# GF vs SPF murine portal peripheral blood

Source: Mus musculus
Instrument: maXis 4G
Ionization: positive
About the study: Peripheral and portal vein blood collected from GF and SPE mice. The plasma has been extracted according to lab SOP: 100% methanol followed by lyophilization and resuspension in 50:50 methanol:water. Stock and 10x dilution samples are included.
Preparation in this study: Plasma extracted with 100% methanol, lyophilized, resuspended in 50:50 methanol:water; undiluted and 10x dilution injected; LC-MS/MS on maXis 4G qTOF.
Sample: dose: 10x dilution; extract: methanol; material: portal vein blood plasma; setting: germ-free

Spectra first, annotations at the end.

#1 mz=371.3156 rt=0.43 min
MINOR, ≤ 5 %: 174.9005,221.0338,302.1052 | MODERATE, 5–30 %: 101.0624,102.0642,111.0451 [C6H7O2+],113.1287,146.9749,149.0139,157.0048,179.0350,214.8617,224.9616,227.9693,241.1774,246.0651,249.0323,255.1560,276.9056,277.0724,278.9434,280.9667,336.8751,336.9400,357.9034,368.9766 | MAJOR, > 30 %: 129.0558 [C6H9O3+],147.0677
#2 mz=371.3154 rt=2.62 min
MODERATE, 5–30 %: 88.9656,101.0615,130.9998,147.0654 [C6H11O4+],149.0156,201.8663,209.8883,222.9364,242.1831,243.0881,256.9112,277.0416,279.1089,282.0254,291.0528,298.7994,304.8709,310.8826,311.0665,316.9832,322.9364,324.0880,328.0940,359.2489,362.9374,366.9114 | MAJOR, > 30 %: 111.0460,129.0555 [C6H9O3+]
#3 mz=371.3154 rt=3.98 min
MODERATE, 5–30 %: 86.0995,101.0629,111.0432,115.9626,126.9805,130.9669,131.0017,132.9589,137.0957 [C9H13O+],149.0117,152.9898,157.0955,184.0333,190.0357,211.1164,227.9771,242.1800,244.0271,291.6829,302.8002,307.0081,310.9966,323.0586,334.0479,339.0044,369.0979 | MAJOR, > 30 %: 129.0550 [C6H9O3+],147.0670
#4 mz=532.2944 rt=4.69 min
MODERATE, 5–30 %: 126.0239,171.1186 [C13H15+],183.1176 [C14H15+],197.1324 [C15H17+],199.1476,208.0628 [C10H10NO4+],209.1340 [C16H17+],211.1512 [C13H23S+],223.1491 [C17H19+],225.1627,227.1466 [C13H23OS+],235.1436,253.1627 [C15H25OS+],291.2093,317.2277 [C24H29+],336.2411,353.2523 [C21H37O2S+],462.2526 [C22H40NO7S+],480.2597,497.2744,498.2716,514.2869 [C26H44NO7S+] | MAJOR, > 30 %: 335.2388 [C24H31O+],460.2526 [C26H38NO4S+],461.2569,478.2618,479.2659,496.2762 [C26H42NO6S+]
#5 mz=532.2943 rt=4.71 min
MODERATE, 5–30 %: 126.0241,157.1016 [C12H13+],159.1160,171.1169 [C13H15+],183.1207 [C11H19S+],209.1332 [C16H17+],211.1505,223.1467,227.1369,237.1594,249.1635 [C19H21+],253.1667 [C11H25O6+],254.1642,263.1786,317.2267 [C24H29+],336.2424,353.2426,461.2574,479.2661,480.2600,498.2716,514.2809,530.2850 | MAJOR, > 30 %: 335.2373 [C24H31O+],460.2538 [C26H38NO4S+],478.2622,496.2729 [C26H42NO6S+],497.2740
#6 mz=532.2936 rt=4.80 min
MODERATE, 5–30 %: 95.0889,133.0870 [C6H13O3+],145.0990,160.1204,171.1188,183.1185 [C14H15+],197.1333 [C15H17+],208.0667,211.1505,253.1649,253.1969 [C19H25+],261.1639 [C20H21+],307.2369,317.2366,331.1799,461.2537,515.2834,530.2795,532.2928 [precursor] | MAJOR, > 30 %: 126.0229 [C2H8NO3S+],335.2411 [C21H35OS+],353.2505,460.2538 [C26H38NO4S+],478.2622,479.2675 [C23H43O8S+],496.2750 [C26H42NO6S+],497.2756,514.2834 [C26H44NO7S+]
#7 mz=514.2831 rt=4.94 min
MODERATE, 5–30 %: 133.1021 [C10H13+],159.1176 [C12H15+],173.1333 [C13H17+],175.1140,177.1270,199.1475,208.0654 [C7H14NO4S+],213.1687 [C13H25S+],225.1604,227.1410,307.2424 [C23H31+],317.2219,335.2383 [C24H31O+],336.2403,354.2520,371.2609,389.2709 [C24H37O4+],460.2509,461.2603 [C23H41O7S+],479.2643,480.2654,497.2753,498.2755,514.2786 | MAJOR, > 30 %: 126.0225 [C2H8NO3S+],353.2474 [C24H33O2+],478.2630 [C26H40NO5S+],496.2719 [C26H42NO6S+]
#8 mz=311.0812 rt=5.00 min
MINOR, ≤ 5 %: 92.0505 [C6H6N+],109.0487,127.0502 [C5H7N2O2+],154.0627 [C6H8N3O2+],155.0695,157.0134,157.0802,173.0590,218.0235 [C6H8N3O4S+],230.0820,236.0349,246.1054 | MODERATE, 5–30 %: 108.0451 [C6H6NO+],156.0124 [C6H6NO2S+],156.0778 [C6H10N3O2+],245.1037 [C12H13N4O2+] | MAJOR, > 30 %: 311.0815 [precursor]
#9 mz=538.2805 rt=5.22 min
MODERATE, 5–30 %: 126.0230 [C2H8NO3S+],161.1314,213.1617,337.2544,355.2639,395.2598,413.2695,462.2691,480.2758 [C24H43NNaO5S+],481.2802,482.2828,484.2450,498.2893,499.2570,499.7492,500.2133,502.2599,503.2690,508.2604,519.2237,521.2763,522.2654,534.1951,536.2339 | MAJOR, > 30 %: 148.0051 [C2H7NNaO3S+],518.2259,520.2698 [C26H43NNaO6S+],538.2820 [precursor]
#10 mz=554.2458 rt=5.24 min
MINOR, ≤ 5 %: 126.0225,163.9688,319.2446,337.2483,355.1939,426.2376,436.2579,446.1598 [C23H21FN7S+],462.2697 [C25H31FN8+•],463.2671,464.1913,480.2777 [C25H33FN8O+•],481.2845,482.1972,499.2448 [C24H32FN8OS+],501.2207,506.2260 [C25H29FN9S+],508.2632 [C25H31FN9O2+],509.2577,520.2198,524.2420,538.2458 | MODERATE, 5–30 %: 500.2148,518.2244 [C26H29FN9S+],519.2282,536.2343 [C26H31FN9OS+],537.2358 | MAJOR, > 30 %: 554.2457 [precursor]
#11 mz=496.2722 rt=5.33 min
MODERATE, 5–30 %: 95.0872,131.0894 [C7H15S+],133.1022 [C10H13+],145.1022 [C11H13+],147.1172 [C11H15+],149.1354,159.1167 [C12H15+],161.1347,171.1166 [C13H15+],177.1273 [C12H17O+],185.1332 [C14H17+],197.1290,199.1486 [C15H19+],208.0672,307.2452,317.2252,337.2528 [C24H33O+],353.2475 [C24H33O2+],355.2567,372.2590 [C20H38NO3S+],460.2520 [C26H38NO4S+],462.2681,479.2642 | MAJOR, > 30 %: 126.0227 [C2H8NO3S+],335.2355,478.2583,480.2771,496.2736 [precursor]
#12 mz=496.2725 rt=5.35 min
MODERATE, 5–30 %: 108.0125 [C2H6NO2S+],121.1022 [C9H13+],135.1187,149.1321,157.1011 [C12H13+],159.1180 [C12H15+],169.1001,173.1346,183.1147,197.1336 [C15H17+],208.0617 [C10H10NO4+],213.1661 [C16H21+],288.1232 [C16H18NO4+],307.2433 [C23H31+],319.2425 [C24H31+],337.2585,353.2497 [C24H33O2+],371.2600 [C24H35O3+],386.2052,460.2543 [C26H38NO4S+],463.2698,479.2653,481.2857 | MAJOR, > 30 %: 126.0229 [C2H8NO3S+],462.2734,478.2629 [C26H40NO5S+],480.2802,496.2765 [precursor]

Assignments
1 (371.3156): Ion formula C22H43O4+; adduct and structure open.
2 (371.3154): Ion formula C22H43O4+; adduct and structure open.
3 (371.3154): Ion formula C22H43O4+; adduct and structure open.
4 (532.2944): C26H46NO8S+; most likely C26H45NO8S as [M+H]+. No structure assigned.
5 (532.2943): C26H46NO8S+; most likely C26H45NO8S as [M+H]+. No structure assigned.
6 (532.2936): C26H46NO8S+; most likely C26H45NO8S as [M+H]+. No structure assigned. Likely class: Steroids and steroid derivatives.
7 (514.2831): C26H44NO7S+; most likely C26H43NO7S as [M+H]+. No structure assigned. Likely class: Steroids and steroid derivatives.
Structure candidates for C26H43NO7S [M+H]+, most likely first: 0.11 CC(CCC(=O)NCCS(=O)(=O)O)C1CCC2C3C(=O)C(O)C4CC(O)CCC4(C)C3CCC12C (in silico) | 0.09 7-oxo-taurodeoxycholate, CC(CCC(=O)NCCS(=O)(=O)O)C1CCC2C3C(=O)CC4CC(O)CCC4(C)C3CC(O)C12C | 0.80 none of these
8 (311.0812): Sulfadimethoxine, C12H14N4O4S, [M+H]+, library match (level 2). SMILES COc1cc(NS(=O)(=O)c2ccc(N)cc2)nc(OC)n1 Alternative with the same formula: Sulfadoxine (COc1ncnc(NS(=O)(=O)c2ccc(N)cc2)c1OC).
9 (538.2805): C26H45NNaO7S+; most likely C26H45NO7S as [M+Na]+. No structure assigned.
Structure candidates for C26H45NO7S [M+Na]+, most likely first: 0.08 taurohyocholic acid, CC(CCC(=O)NCCS(=O)(=O)O)C1CCC2C3C(O)C(O)C4CC(O)CCC4(C)C3CCC12C | 0.04 CC(CCC(=O)NCCS(=O)(=O)O)C1CCC2C3(O)CCC4CC(O)CCC4(C)C3CC(O)C12C | 0.88 none of these
10 (554.2458): Level 4: C26H33FN9O2S+.
11 (496.2722): Ion formula C26H42NO6S+; adduct and structure open.
12 (496.2725): Ion formula C26H42NO6S+; adduct and structure open. Likely class: Steroids and steroid derivatives.
